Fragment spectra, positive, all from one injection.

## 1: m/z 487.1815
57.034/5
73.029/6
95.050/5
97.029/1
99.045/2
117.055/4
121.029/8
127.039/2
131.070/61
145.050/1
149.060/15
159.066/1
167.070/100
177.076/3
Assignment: Tentative composition C22H31O12+. tR 286 s.
Fragment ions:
  57.034 = C3H5O+
  73.029 = C3H5O2+
  95.050 = C6H7O+
  121.029 = C7H5O2+
  131.070 = C6H11O3+
  149.060 = C9H9O2+
  167.070 = C9H11O3+

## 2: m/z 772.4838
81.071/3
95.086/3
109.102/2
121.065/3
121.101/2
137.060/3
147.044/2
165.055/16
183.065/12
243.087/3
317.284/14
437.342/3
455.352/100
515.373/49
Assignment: C40H70NO13+; most likely C40H66O13 as [M+NH4]+. No structure assigned. tR 465 s.
Fragment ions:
  165.055 = C9H9O3+
  183.065 = C9H11O4+
  317.284 = C22H37O+
  455.352 = C30H47O3+
  515.373 = C32H51O5+

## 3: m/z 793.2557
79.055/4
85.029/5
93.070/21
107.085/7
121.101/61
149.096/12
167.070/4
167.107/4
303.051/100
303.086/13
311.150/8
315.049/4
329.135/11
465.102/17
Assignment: C37H45O19+; most likely C37H44O19 as [M+H]+. No structure assigned. Likely class: Flavonoids. tR 303 s.
Fragment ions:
  79.055 = C6H7+
  85.029 = C4H5O2+
  93.070 = C7H9+
  107.085 = C8H11+
  121.101 = C9H13+
  149.096 = C10H13O+
  167.107 = C10H15O2+
  303.051 = C15H11O7+
  303.086 = C16H15O6+
  311.150 = C16H23O6+
  329.135 = C26H17+
  465.102 = C21H21O12+

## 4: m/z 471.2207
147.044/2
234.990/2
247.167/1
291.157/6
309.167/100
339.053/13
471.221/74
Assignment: C21H36NaO10+; most likely C21H36O10 as [M+Na]+. No structure assigned. tR 248 s.
Fragment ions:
  291.157 = C15H24NaO4+ (loss of C6H12O6)
  309.167 = C15H26NaO5+ (loss of C6H10O5)
  471.221 = C21H36NaO10+ (precursor)

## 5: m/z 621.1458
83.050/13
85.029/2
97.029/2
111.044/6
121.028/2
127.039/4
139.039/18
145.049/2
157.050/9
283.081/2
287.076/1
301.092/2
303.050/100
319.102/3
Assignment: The ion is C28H29O16+. tR 258 s.
Fragment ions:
  83.050 = C5H7O+
  111.044 = C6H7O2+
  127.039 = C6H7O3+
  139.039 = C7H7O3+
  157.050 = C7H9O4+
  303.050 = C15H11O7+

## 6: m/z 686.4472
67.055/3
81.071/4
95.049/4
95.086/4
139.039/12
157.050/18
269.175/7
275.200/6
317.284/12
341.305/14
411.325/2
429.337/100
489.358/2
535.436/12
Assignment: C36H64NO11+; most likely C36H60O11 as [M+NH4]+. No structure assigned. tR 459 s.
Fragment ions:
  81.071 = C6H9+
  139.039 = C7H7O3+
  157.050 = C7H9O4+
  269.175 = C15H25O4+
  275.200 = C18H27O2+
  317.284 = C22H37O+
  341.305 = C21H41O3+
  429.337 = C28H45O3+
  535.436 = C33H59O5+ (loss of C3H5NO6)

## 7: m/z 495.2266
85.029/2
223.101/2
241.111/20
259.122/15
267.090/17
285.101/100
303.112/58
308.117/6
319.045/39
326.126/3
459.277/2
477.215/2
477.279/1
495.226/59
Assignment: Formula only (level 4): ion C24H28FN8O3+; adduct uncertain. tR 386 s.
Fragment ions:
  241.111 = C10H14FN4O2+
  267.090 = C11H12FN4O3+
  285.101 = C12H10FN8+
  308.117 = C13H15FN5O3+ (loss of C11H13N3)
  495.226 = C24H28FN8O3+ (precursor)

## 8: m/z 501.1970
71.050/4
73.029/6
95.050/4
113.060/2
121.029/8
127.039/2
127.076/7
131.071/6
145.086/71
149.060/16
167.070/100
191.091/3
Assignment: Tentative composition C23H33O12+. tR 310 s.
Fragment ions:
  71.050 = C4H7O+
  73.029 = C3H5O2+
  95.050 = C6H7O+
  121.029 = C7H5O2+
  127.076 = C7H11O2+
  131.071 = C6H11O3+
  145.086 = C7H13O3+
  149.060 = C9H9O2+
  167.070 = C9H11O3+

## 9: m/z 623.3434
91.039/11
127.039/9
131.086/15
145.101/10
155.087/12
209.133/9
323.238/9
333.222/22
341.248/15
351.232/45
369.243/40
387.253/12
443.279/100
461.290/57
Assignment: The ion is C33H51O11+. tR 395 s.
Fragment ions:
  91.039 = C3H7O3+
  127.039 = C6H7O3+
  131.086 = C10H11+
  145.101 = C11H13+
  155.087 = C12H11+
  209.133 = C16H17+
  323.238 = C23H31O+
  333.222 = C24H29O+
  341.248 = C23H33O2+
  351.232 = C24H31O2+
  369.243 = C24H33O3+
  387.253 = C24H35O4+
  443.279 = C27H39O5+ (loss of C6H12O6)
  461.290 = C27H41O6+ (loss of C6H10O5)

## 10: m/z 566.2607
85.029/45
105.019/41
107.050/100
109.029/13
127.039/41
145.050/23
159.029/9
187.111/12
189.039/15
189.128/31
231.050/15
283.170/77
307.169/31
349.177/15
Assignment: C28H40NO11+; most likely C28H36O11 as [M+NH4]+. No structure assigned. tR 345 s.
Fragment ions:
  85.029 = C4H5O2+
  105.019 = C3H5O4+
  107.050 = C7H7O+
  109.029 = C6H5O2+
  127.039 = C6H7O3+
  145.050 = C6H9O4+
  159.029 = C6H7O5+
  187.111 = C13H15O+
  189.039 = C7H9O6+
  189.128 = C13H17O+
  231.050 = C9H11O7+
  283.170 = C19H23O2+
  307.169 = C21H23O2+
Structure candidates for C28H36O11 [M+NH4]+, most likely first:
  O=C(O)CC(=O)OCC1OC(OC(CCCCc2ccc(O)cc2)CCc2ccc(O)cc2)C(O)C(O)C1O (in silico) (0.16)
  not listed (0.84)

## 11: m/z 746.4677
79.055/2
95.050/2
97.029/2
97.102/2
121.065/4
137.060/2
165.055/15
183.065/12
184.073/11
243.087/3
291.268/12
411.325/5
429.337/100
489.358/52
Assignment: C38H68NO13+; most likely C38H64O13 as [M+NH4]+. No structure assigned. tR 459 s.
Fragment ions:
  165.055 = C9H9O3+
  183.065 = C9H11O4+
  184.073 = C9H12O4+•
  291.268 = C20H35O+
  429.337 = C28H45O3+
  489.358 = C30H49O5+

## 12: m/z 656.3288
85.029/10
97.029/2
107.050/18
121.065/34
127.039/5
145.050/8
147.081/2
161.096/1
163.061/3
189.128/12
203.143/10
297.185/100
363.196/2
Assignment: C32H50NO13+; most likely C32H46O13 as [M+NH4]+. No structure assigned. tR 323 s.
Fragment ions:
  85.029 = C4H5O2+
  107.050 = C7H7O+
  121.065 = C8H9O+
  127.039 = C6H7O3+
  145.050 = C6H9O4+
  189.128 = C13H17O+
  203.143 = C14H19O+
  297.185 = C20H25O2+

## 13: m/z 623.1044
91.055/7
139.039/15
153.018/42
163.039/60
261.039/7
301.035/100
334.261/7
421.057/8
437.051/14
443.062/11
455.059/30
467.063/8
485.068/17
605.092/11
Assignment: C30H23O15+; most likely C30H22O15 as [M+H]+. No structure assigned. tR 221 s.
Fragment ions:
  91.055 = C7H7+
  139.039 = C7H7O3+
  153.018 = C7H5O4+
  163.039 = C9H7O3+
  261.039 = C13H9O6+
  301.035 = C15H9O7+
  421.057 = C22H13O9+
  437.051 = C22H13O10+ (loss of C8H10O5)
  443.062 = C21H15O11+ (loss of C9H8O4)
  467.063 = C23H15O11+ (loss of C7H8O4)
  605.092 = C30H21O14+ (loss of H2O)

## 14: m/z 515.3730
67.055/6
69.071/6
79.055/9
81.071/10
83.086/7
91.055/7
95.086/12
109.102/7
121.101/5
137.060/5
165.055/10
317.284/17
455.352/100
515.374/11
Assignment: The ion is C32H51O5+. tR 472 s.
Fragment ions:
  67.055 = C5H7+
  69.071 = C5H9+
  79.055 = C6H7+
  81.071 = C6H9+
  83.086 = C6H11+
  91.055 = C7H7+
  95.086 = C7H11+
  109.102 = C8H13+
  121.101 = C9H13+
  137.060 = C8H9O2+
  165.055 = C9H9O3+
  317.284 = C22H37O+ (loss of C10H14O4)
  455.352 = C30H47O3+ (loss of C2H4O2)
  515.374 = C32H51O5+ (precursor)

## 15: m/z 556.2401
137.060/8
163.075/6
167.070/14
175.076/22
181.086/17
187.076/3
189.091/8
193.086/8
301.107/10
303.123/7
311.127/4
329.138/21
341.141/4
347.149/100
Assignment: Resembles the [M+NH4]+ spectrum of a known compound (COc1ccc(C2Oc3c(OC)cc(CCCO)cc3C2COC2OC(CO)C(O)C(O)C2O)cc1OC, m/z 554.2596); the precursor differs by +O -CH2. That gives C26H34O12 ([M+NH4]+). The formula is firmer than the structure. tR 230 s.
Fragment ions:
  137.060 = C8H9O2+
  163.075 = C10H11O2+
  167.070 = C9H11O3+
  175.076 = C11H11O2+
  189.091 = C12H13O2+
  301.107 = C17H17O5+
  303.123 = C17H19O5+
  329.138 = C19H21O5+
  347.149 = C19H23O6+

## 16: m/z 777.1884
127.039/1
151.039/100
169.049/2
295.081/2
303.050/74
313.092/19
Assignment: The ion is C35H37O20+. tR 249 s.
Fragment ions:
  151.039 = C8H7O3+
  303.050 = C15H11O7+
  313.092 = C14H17O8+

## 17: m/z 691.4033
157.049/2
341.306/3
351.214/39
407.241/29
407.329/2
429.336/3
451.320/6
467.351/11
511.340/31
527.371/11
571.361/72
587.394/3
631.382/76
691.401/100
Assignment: C36H60NaO11+; most likely C36H60O11 as [M+Na]+. No structure assigned. tR 457 s.
Fragment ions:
  341.306 = C21H41O3+
  351.214 = C18H32NaO5+
  407.241 = C21H36NaO6+
  451.320 = C28H44NaO3+
  511.340 = C30H48NaO5+ (loss of C6H12O6)
  527.371 = C31H52NaO5+ (loss of C5H8O6)
  571.361 = C32H52NaO7+ (loss of C4H8O4)
  631.382 = C34H56NaO9+ (loss of C2H4O2)
  691.401 = C36H60NaO11+ (precursor)

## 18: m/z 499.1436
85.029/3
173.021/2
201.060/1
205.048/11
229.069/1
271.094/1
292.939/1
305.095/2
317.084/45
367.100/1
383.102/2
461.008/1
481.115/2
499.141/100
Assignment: C20H28NaO13+; most likely C20H28O13 as [M+Na]+. No structure assigned. tR 232 s.
Fragment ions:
  85.029 = C4H5O2+
  205.048 = C9H10NaO4+
  317.084 = C11H18NaO9+ (loss of C9H10O4)
  499.141 = C20H28NaO13+ (precursor)

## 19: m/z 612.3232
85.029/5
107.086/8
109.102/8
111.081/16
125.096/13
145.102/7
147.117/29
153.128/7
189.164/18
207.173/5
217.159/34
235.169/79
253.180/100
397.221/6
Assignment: C27H50NO14+; most likely C27H46O14 as [M+NH4]+. No structure assigned. tR 277 s.
Fragment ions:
  85.029 = C4H5O2+
  107.086 = C8H11+
  109.102 = C8H13+
  111.081 = C7H11O+
  125.096 = C8H13O+
  145.102 = C11H13+
  147.117 = C11H15+
  153.128 = C10H17O+
  189.164 = C14H21+
  217.159 = C15H21O+
  235.169 = C15H23O2+
  253.180 = C15H25O3+

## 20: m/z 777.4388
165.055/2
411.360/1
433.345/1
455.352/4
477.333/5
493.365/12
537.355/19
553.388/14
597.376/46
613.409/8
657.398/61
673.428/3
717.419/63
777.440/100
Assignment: C40H66NaO13+; most likely C40H66O13 as [M+Na]+. No structure assigned. tR 471 s.
Fragment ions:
  477.333 = C30H46NaO3+
  493.365 = C31H50NaO3+
  537.355 = C32H50NaO5+
  597.376 = C34H54NaO7+ (loss of C6H12O6)
  657.398 = C36H58NaO9+ (loss of C4H8O4)
  673.428 = C37H62NaO9+ (loss of C3H4O4)
  717.419 = C38H62NaO11+ (loss of C2H4O2)
  777.440 = C40H66NaO13+ (precursor)

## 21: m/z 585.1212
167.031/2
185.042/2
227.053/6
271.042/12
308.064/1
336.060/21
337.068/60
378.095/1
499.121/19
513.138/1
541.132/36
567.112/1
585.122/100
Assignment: C26H26NaO14+; most likely C26H26O14 as [M+Na]+. No structure assigned. tR 385 s.
Fragment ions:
  227.053 = C8H12NaO6+
  271.042 = C9H12NaO8+
  336.060 = C17H13NaO6+•
  337.068 = C17H14NaO6+
  499.121 = C23H24NaO11+ (loss of C3H2O3)
  541.132 = C25H26NaO12+ (loss of CO2)
  585.122 = C26H26NaO14+ (precursor)

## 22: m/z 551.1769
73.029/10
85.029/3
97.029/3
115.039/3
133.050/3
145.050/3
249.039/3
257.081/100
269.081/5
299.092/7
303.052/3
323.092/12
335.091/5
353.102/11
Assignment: C26H31O13+; most likely C26H30O13 as [M+H]+. No structure assigned. Likely class: Flavonoids. tR 320 s.
Fragment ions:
  73.029 = C3H5O2+
  257.081 = C15H13O4+
  269.081 = C16H13O4+
  299.092 = C17H15O5+
  323.092 = C19H15O5+
  353.102 = C20H17O6+ (loss of C6H14O7)
Structure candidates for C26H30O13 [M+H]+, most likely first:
  O=C1CC(c2ccccc2)Oc2cc(OC3OC(COC4OCC(O)C(O)C4O)C(O)C(O)C3O)cc(O)c21 (in silico) (0.13)
  O=C1CC(c2ccccc2)Oc2cc(OC3OC(CO)C(O)C(O)C3OC3OCC(O)C(O)C3O)cc(O)c21 (0.06)
  not listed (0.81)

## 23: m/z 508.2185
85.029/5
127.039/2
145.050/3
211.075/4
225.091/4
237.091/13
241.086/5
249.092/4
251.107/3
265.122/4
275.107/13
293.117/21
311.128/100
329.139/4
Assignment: C25H34NO10+; most likely C25H30O10 as [M+NH4]+. No structure assigned. Likely class: Diarylheptanoids. tR 218 s.
Fragment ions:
  85.029 = C4H5O2+
  211.075 = C14H11O2+
  225.091 = C15H13O2+
  237.091 = C16H13O2+
  241.086 = C15H13O3+
  275.107 = C19H15O2+
  311.128 = C19H19O4+ (loss of C6H15NO6)
  329.139 = C19H21O5+ (loss of C6H13NO5)

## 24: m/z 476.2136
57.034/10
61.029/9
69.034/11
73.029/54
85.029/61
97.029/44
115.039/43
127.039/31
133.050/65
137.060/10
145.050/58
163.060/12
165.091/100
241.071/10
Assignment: Level 3: related to the [M+NH4]+ ion of Phenylethyl primeveroside, OC1COC(OCC2OC(OCCc3ccccc3)C(O)C(O)C2O)C(O)C1O, with +C2H2O (+42.0106 Da). Formula C21H30O11, [M+NH4]+. The link is tentative. tR 285 s.
Fragment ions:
  57.034 = C3H5O+
  61.029 = C2H5O2+
  69.034 = C4H5O+
  73.029 = C3H5O2+
  85.029 = C4H5O2+
  97.029 = C5H5O2+
  115.039 = C5H7O3+
  127.039 = C6H7O3+
  133.050 = C5H9O4+
  145.050 = C6H9O4+
  163.060 = C6H11O5+
  165.091 = C10H13O2+
  241.071 = C11H13O6+

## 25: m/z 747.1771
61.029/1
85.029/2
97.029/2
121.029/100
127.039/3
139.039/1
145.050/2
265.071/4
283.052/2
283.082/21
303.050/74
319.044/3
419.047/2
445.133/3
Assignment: C34H35O19+; most likely C34H34O19 as [M+H]+. No structure assigned. Likely class: Flavonoids. tR 254 s.
Fragment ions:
  121.029 = C7H5O2+
  265.071 = C13H13O6+
  283.082 = C13H15O7+
  303.050 = C15H11O7+

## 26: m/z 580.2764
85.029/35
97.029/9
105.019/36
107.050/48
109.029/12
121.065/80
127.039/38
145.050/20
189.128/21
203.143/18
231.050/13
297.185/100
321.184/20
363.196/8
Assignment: C29H42NO11+; most likely C29H38O11 as [M+NH4]+. No structure assigned. tR 395 s.
Fragment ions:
  85.029 = C4H5O2+
  97.029 = C5H5O2+
  105.019 = C3H5O4+
  107.050 = C7H7O+
  109.029 = C6H5O2+
  121.065 = C8H9O+
  127.039 = C6H7O3+
  145.050 = C6H9O4+
  189.128 = C13H17O+
  203.143 = C14H19O+
  231.050 = C9H11O7+
  297.185 = C20H25O2+
  321.184 = C22H25O2+

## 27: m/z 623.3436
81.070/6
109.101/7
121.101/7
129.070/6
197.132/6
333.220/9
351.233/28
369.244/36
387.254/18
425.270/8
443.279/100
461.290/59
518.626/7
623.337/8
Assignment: The ion is C33H51O11+. tR 362 s.
Fragment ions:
  81.070 = C6H9+
  109.101 = C8H13+
  121.101 = C9H13+
  129.070 = C10H9+
  197.132 = C15H17+
  333.220 = C24H29O+
  351.233 = C24H31O2+
  369.244 = C24H33O3+
  387.254 = C24H35O4+
  425.270 = C27H37O4+ (loss of C6H14O7)
  443.279 = C27H39O5+ (loss of C6H12O6)
  461.290 = C27H41O6+ (loss of C6H10O5)
  623.337 = C33H51O11+ (precursor)

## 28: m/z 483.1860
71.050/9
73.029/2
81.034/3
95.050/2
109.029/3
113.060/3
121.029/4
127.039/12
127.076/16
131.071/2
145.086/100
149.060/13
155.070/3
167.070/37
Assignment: Precursor ion composition C23H31O11+; no structure assigned. tR 311 s.
Fragment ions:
  71.050 = C4H7O+
  127.039 = C6H7O3+
  127.076 = C7H11O2+
  145.086 = C7H13O3+
  149.060 = C9H9O2+
  167.070 = C9H11O3+

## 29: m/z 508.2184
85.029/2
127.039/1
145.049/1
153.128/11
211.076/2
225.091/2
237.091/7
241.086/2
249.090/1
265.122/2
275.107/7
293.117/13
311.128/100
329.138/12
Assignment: C25H34NO10+; most likely C25H30O10 as [M+NH4]+. No structure assigned. Likely class: Diarylheptanoids. tR 268 s.
Fragment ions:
  153.128 = C10H17O+
  237.091 = C16H13O2+
  275.107 = C19H15O2+
  311.128 = C19H19O4+ (loss of C6H15NO6)
  329.138 = C19H21O5+ (loss of C6H13NO5)

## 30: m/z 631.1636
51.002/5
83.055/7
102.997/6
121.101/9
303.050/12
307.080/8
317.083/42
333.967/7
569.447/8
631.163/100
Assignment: The ion is C28H32NaO15+. tR 343 s.
Fragment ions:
  121.101 = C9H13+
  307.080 = C13H16NaO7+
  317.083 = C20H13O4+
  631.163 = C28H32NaO15+ (precursor)
Structure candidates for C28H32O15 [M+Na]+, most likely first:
  Kakkalide, COc1ccc(-c2coc3cc(OC4OC(COC5OCC(O)C(O)C5O)C(O)C(O)C4O)c(OC)c(O)c3c2=O)cc1 (0.20)
  not listed (0.80)

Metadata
Organism or sample type: Betula populifolia
Instrument: Orbitrap Fusion
This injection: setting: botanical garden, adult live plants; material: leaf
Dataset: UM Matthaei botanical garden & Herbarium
